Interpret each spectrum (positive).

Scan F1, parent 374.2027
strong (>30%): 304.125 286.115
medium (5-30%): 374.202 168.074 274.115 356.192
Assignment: Formula only (level 4): C21H25F2N3O, [M+H]+. Retention 289 s.
Peaks: 168.074 C10H10F2+•; 274.115 C15H14F2N3+; 286.115 C16H14F2N3+ (C5H12O lost); 304.125 C16H16F2N3O+ (C5H10 lost); 356.192 C21H24F2N3+ (H2O lost); 374.202 C21H26F2N3O+ precursor

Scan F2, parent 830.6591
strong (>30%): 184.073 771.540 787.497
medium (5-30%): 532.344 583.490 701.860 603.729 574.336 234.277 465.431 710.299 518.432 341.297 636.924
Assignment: Level 3: PC 39:1 | C47H92NO8P | [M+H]+. Retention 3511 s.
Peaks: 184.073 C5H15NO4P+; 465.431 C30H57O3+; 518.432 C29H61NO4P+

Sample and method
Organism or sample type: Homo sapiens
Acquired on: LTQ Orbitrap Velos
Strain: Calu-3
Time: 0 h
Material: cultured lung cells, lipid extract
Method: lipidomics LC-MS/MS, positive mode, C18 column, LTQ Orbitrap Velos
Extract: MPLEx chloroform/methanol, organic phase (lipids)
Treatment: pandemic H1N1 influenza virus (Cal04)
Project: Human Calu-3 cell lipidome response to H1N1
